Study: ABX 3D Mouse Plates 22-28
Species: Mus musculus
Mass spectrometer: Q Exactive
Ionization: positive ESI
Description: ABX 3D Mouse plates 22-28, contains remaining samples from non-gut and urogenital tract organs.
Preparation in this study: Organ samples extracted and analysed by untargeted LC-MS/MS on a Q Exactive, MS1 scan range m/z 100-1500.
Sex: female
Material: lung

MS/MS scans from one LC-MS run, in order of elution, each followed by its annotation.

spec = Spectrum(SpectrumId=1, Charge="1+", ParentMz=346.1967, RtSeconds=133, mz=np.array([70.065, 72.081, 86.096, 118.086, 123.872, 183.113, 187.108, 201.123, 224.813, 229.118, 233.113]), intensity=np.array([59, 136, 1000, 55, 32, 52, 40, 162, 35, 221, 141]), ion=["C4H8N+", "C4H10N+", "C5H12N+", "C5H12NO2+", "", "C9H15N2O2+", "", "C9H17N2O3+", "", "C10H17N2O4+", "C9H17N2O5+"])
Call: C15H28N3O6+; most likely C15H27N3O6 as [M+H]+. No structure assigned. Likely class: Polypeptides.
Chance of each structure for C15H27N3O6 [M+H]+: Ile-Asp-Val, CCC(C)C(N)C(=O)NC(CC(=O)O)C(=O)NC(C(=O)O)C(C)C: 48% | Leu-Asp-Val, CC(C)CC(N)C(=O)NC(CC(=O)O)C(=O)NC(C(=O)O)C(C)C: 17% | none of these: 35%

spec = Spectrum(SpectrumId=2, Charge="1+", ParentMz=245.1851, RtSeconds=162, mz=np.array([55.055, 72.081, 86.096, 146.117]), intensity=np.array([32, 1000, 283, 689]), ion=["", "C4H10N+", "C5H12N+", "C7H16NO2+ loss of C5H9NO"])
Call: C12H25N2O3+; most likely C12H24N2O3 as [M+H]+. No structure assigned. Likely class: Carboxylic acids and derivatives.

spec = Spectrum(SpectrumId=3, Charge="1+", ParentMz=715.2300, RtSeconds=257, mz=np.array([56.050, 60.045, 61.011, 69.070, 70.065, 72.081, 74.060, 76.022, 84.044, 84.081, 86.096, 87.055, 87.100, 88.039, 98.060, 101.071, 102.055, 104.053, 110.071, 120.081, 129.102, 136.075, 146.064, 157.097, 174.058, 187.144, 197.129, 216.098]), intensity=np.array([356, 40, 50, 34, 377, 169, 314, 91, 627, 490, 1000, 185, 31, 47, 37, 91, 296, 200, 86, 212, 433, 43, 37, 36, 31, 95, 31, 40]), ion=["C3H6N+", "", "C2H5S+", "", "C4H8N+", "C4H10N+", "C3H8NO+", "C2H6NS+", "C4H6NO+", "C5H10N+", "C5H12N+", "C3H7N2O+", "", "C3H6NO2+", "", "C4H9N2O+", "C4H8NO2+", "C4H10NS+", "C5H8N3+", "C8H10N+", "C6H13N2O+", "C8H10NO+", "", "", "", "C9H19N2O2+", "", "C8H14N3O4+"])
Call: Level 4: C26H42N4O17S | [M+H]+.

spec = Spectrum(SpectrumId=4, Charge="1+", ParentMz=309.2203, RtSeconds=392, mz=np.array([57.070, 67.054, 76.891, 81.070, 93.070, 159.080, 185.095, 249.164, 277.215, 291.211, 309.220]), intensity=np.array([27, 21, 21, 45, 34, 45, 27, 34, 49, 180, 1000]), ion=["C4H9+", "C5H7+", "", "C6H9+", "C7H9+", "C11H11O+", "C13H13O+", "C19H21+ loss of C3H8O", "", "C22H27+ loss of H2O", "C22H29O+ (precursor)"])
Call: Ion formula probably C22H29O+.

spec = Spectrum(SpectrumId=5, Charge="1+", ParentMz=414.3571, RtSeconds=424, mz=np.array([60.081, 85.028, 104.861, 242.032, 390.221, 414.356]), intensity=np.array([133, 1000, 32, 33, 35, 380]), ion=["C3H10N+", "C4H5O2+", "", "", "", "C24H48NO4+ (precursor)"])
Call: Ion formula C24H48NO4+; adduct and structure open.

spec = Spectrum(SpectrumId=6, Charge="1+", ParentMz=293.2466, RtSeconds=437, mz=np.array([67.055, 77.083, 79.054, 79.911, 81.070, 95.085, 109.101, 121.101, 123.117, 137.132, 149.040, 159.117, 163.149, 173.132, 191.142, 201.963, 243.211, 258.097, 261.219, 293.251]), intensity=np.array([539, 51, 62, 57, 1000, 865, 543, 72, 116, 93, 57, 75, 60, 79, 86, 67, 79, 72, 86, 159]), ion=["C5H7+", "", "C6H7+", "", "C6H9+", "C7H11+", "C8H13+", "C9H13+", "C9H15+", "C10H17+", "", "C12H15+", "", "", "", "", "C18H27+ loss of CH6O2", "", "", ""])
Call: Ion formula C19H33O2+; adduct and structure open. Likely class: Fatty Acyls.

spec = Spectrum(SpectrumId=7, Charge="1+", ParentMz=371.2270, RtSeconds=442, mz=np.array([89.060, 90.976, 133.085, 177.113, 192.104, 275.271]), intensity=np.array([1000, 114, 487, 93, 68, 59]), ion=["C4H9O2+", "", "C6H13O3+", "C8H17O4+", "", ""])
Call: [M+H]+ of C16H34O9: Octaethylene glycol, OCCOCCOCCOCCOCCOCCOCCOCCO, or an isomer much like it. Likely class: Organooxygen compounds.
Chance of each structure for C16H34O9 [M+H]+: Octaethylene glycol, OCCOCCOCCOCCOCCOCCOCCOCCO: 45% | none of these: 55%

spec = Spectrum(SpectrumId=8, Charge="1+", ParentMz=812.5413, RtSeconds=492, mz=np.array([60.081, 86.096, 125.000, 184.073, 185.077]), intensity=np.array([36, 160, 44, 1000, 140]), ion=["", "C5H12N+", "C2H6O4P+", "C5H15NO4P+", ""])
Call: Ion formula C44H79NO10P+; adduct and structure open. Likely class: Glycerophospholipids.
